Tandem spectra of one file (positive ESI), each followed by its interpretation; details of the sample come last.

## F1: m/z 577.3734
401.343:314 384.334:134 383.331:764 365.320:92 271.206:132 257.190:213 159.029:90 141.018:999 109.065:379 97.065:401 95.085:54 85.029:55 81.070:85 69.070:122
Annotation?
Fragments: 383.331 C27H43O+, 141.018 C6H5O4+, 97.065 C6H9O+. Ion C33H53O8+, likely [M+H]+ of C33H52O8; structure open. RT 6.1 min.

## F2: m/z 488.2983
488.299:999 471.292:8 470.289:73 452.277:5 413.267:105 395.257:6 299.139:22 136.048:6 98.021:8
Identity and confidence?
Neutral losses: H2O (water) to 470.289, C2H5NO2 (glycine) to 413.267. Level 2: glycocholic acid | C26H43NO6 | [M+Na]+ | CC(CCC(=O)NCC(=O)O)C1CCC2C3C(O)CC4CC(O)CCC4(C)C3CC(O)C12C. RT 4.5 min.

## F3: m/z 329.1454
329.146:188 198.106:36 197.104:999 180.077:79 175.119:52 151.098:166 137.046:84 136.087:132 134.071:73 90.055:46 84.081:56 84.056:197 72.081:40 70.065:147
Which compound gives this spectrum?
Peaks explained: 197.104 C8H13N4O2+, 151.098 C7H11N4+, 137.046 C5H5N4O+, 136.087 C7H10N3+, 84.056 C3H6N3+, 70.065 C4H8N+. Ion C13H21N4O6+; neutral C13H20N4O6, RDBE 6; structure open. RT 0.3 min.

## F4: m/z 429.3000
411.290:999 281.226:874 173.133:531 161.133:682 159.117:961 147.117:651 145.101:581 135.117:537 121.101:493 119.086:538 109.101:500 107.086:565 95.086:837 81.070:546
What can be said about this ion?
Main product ions: 411.290 C27H39O3+, 159.117 C12H15+. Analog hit: 9-acetyl-17-hydroxy-10,14-dimethyl-20-oxahexacyclo[11.9.0.0<2,10>.0<4,9>.0<14, 19>.0<19,21>]docosane | CC(=O)C12CCCCC1CC1C3CC4OC45CC(O)CCC5(C)C3CCC12C | [M+H]+ | delta +42.0106 | +C2H2O. So [M+H]+ of C27H40O4. The link is tentative. RT 4.8 min.

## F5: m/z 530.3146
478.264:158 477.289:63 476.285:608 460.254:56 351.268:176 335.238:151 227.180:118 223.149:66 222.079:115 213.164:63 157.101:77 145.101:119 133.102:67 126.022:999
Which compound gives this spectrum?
Assigned ions: 476.285 C27H42NO4S+, 351.268 C25H35O+, 126.022 C2H8NO3S+. Ion C27H48NO7S+, likely [M+H]+ of C27H47NO7S; structure open. RT 4.4 min.
Chance of each structure for C27H47NO7S [M+H]+: CC(CCCC(=O)NCCS(=O)(=O)O)C1CCC2C3C(O)CC4CC(O)CCC4(C)C3CC(O)C12C (in silico), p=0.15; CCC12C(O)CC3C(C(O)CC4CC(O)CCC43C)C1CCC2C(C)CCC(=O)NCCS(=O)(=O)O, p=0.03; not listed, p=0.82

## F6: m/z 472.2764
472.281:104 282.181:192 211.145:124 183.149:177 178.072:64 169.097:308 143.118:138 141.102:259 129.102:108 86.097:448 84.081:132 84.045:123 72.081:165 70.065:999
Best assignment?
Peaks explained: 86.097 C5H12N+, 70.065 C4H8N+. Ion C21H38N5O7+, likely [M+H]+ of C21H37N5O7; structure open. RT 1.3 min.

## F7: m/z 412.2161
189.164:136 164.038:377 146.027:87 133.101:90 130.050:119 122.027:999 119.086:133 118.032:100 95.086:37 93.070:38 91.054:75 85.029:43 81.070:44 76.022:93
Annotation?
Main product ions: 189.164 C14H21+, 164.038 C5H10NO3S+, 130.050 C5H8NO3+, 122.027 C3H8NO2S+, 119.086 C9H11+, 118.032 C4H8NOS+. Ion C21H34NO5S+, likely [M+H]+ of C21H33NO5S; structure open. RT 5.7 min.
Chance of each structure for C21H33NO5S [M+H]+: CCCCCCCC=CC=CC=CC(CC(=O)O)SCC(NC(C)=O)C(=O)O (in silico), p=0.14; CCCCCC=CC=CC=CC(CCCC(=O)O)SCC(NC(C)=O)C(=O)O (in silico), p=0.03; not listed, p=0.83

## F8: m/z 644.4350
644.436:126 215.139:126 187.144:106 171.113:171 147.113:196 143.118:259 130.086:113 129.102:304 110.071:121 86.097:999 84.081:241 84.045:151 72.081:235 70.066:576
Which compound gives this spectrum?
Main product ions: 129.102 C6H13N2O+, 86.097 C5H12N+, 70.066 C4H8N+. Ion C30H58N7O8+, likely [M+H]+ of C30H57N7O8; structure open. RT 2.9 min.

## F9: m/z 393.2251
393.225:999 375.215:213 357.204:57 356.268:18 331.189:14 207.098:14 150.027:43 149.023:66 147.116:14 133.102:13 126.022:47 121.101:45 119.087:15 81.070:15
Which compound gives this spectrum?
Fragment formulas: 375.215 C20H32NaO5+, 149.023 C8H5O3+, 121.101 C9H13+, 81.070 C6H9+. Ion C20H34NaO6+, likely [M+Na]+ of C20H34O6; structure open. RT 4.5 min.
Chance of each structure for C20H34O6 [M+Na]+: TXB2, CCCCCC(O)C=CC1OC(O)CC(O)C1CC=CCCCC(=O)O, p=0.25; 6-keto-PGF1a, CCCCCC(O)C=CC1C(O)CC(O)C1CC(=O)CCCCC(=O)O, p=0.09; 19R-Hydroxy-PGE1, CC(O)CCCC(O)C=CC1C(O)CC(=O)C1CCCCCCC(=O)O, p=0.07; O=C(O)CCCCCCC1OC1CCC1OC1CCCCCCC(=O)O, p=0.05; CCCCCC(O)C=CC(O)C1CC(O)C(CC=CCCCC(=O)O)O1, p=0.04; not listed, p=0.50

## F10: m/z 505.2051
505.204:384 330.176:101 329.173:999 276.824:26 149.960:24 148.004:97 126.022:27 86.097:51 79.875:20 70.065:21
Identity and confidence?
Ion C24H34NaO10+, likely [M+Na]+ of C24H34O10; structure open. RT 4.3 min.

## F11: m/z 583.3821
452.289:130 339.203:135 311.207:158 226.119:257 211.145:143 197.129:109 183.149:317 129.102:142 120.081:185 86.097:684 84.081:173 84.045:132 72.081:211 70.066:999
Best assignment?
Assigned ions: 183.149 C10H19N2O+, 86.097 C5H12N+, 70.066 C4H8N+. Ion C28H51N6O7+, likely [M+H]+ of C28H50N6O7; structure open. RT 3.5 min.

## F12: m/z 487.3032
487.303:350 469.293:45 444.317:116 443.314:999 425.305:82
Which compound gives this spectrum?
Fragment formulas: 443.314 C26H44NaO4+, 425.305 C26H42NaO3+. Ion C27H44NaO6+, likely [M+Na]+ of C27H44O6; structure open. RT 4.8 min.

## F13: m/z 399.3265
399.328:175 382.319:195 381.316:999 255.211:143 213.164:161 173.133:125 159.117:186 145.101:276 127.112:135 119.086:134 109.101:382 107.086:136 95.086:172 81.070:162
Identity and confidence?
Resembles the [M+H]+ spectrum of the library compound (CC(C)CCCC(C)C1CCC2C3CC4OC45CC(O)CCC5(C)C3CCC12C, m/z 403.3571); the precursor differs by -H4. So [M+H]+ of C27H42O2. Suggests four fewer hydrogens (two more double bonds or rings). The link is tentative. RT 4.4 min.

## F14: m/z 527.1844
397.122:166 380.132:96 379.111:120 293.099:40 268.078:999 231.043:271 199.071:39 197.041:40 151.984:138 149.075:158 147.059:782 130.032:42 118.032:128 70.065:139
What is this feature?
Fragment formulas: 397.122 C13H25N4O6S2+, 379.111 C13H23N4O5S2+, 149.075 C5H13N2OS+, 147.059 C5H11N2OS+, 118.032 C4H8NOS+, 70.065 C4H8N+. Ion C19H35N4O9S2+, likely [M+H]+ of C19H34N4O9S2; structure open. Class: Carboxylic acids and derivatives. RT 1.2 min.
Chance of each structure for C19H34N4O9S2 [M+H]+: CC(C)(CO)C(O)C(=O)NCCC(=O)NCCSSCC(NC(=O)CCC(N)C(=O)O)C(=O)O (in silico), p=0.21; not listed, p=0.79

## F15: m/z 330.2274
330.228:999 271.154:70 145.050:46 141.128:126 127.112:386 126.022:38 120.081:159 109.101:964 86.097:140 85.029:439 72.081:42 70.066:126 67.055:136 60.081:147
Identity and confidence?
Assigned ions: 127.112 C8H15O+, 120.081 C8H10N+, 109.101 C8H13+, 86.097 C5H12N+, 85.029 C4H5O2+, 60.081 C3H10N+. acylcarnitine; CAR 10:1;O; C17H31NO5; [M+H]+. RT 3.5 min.
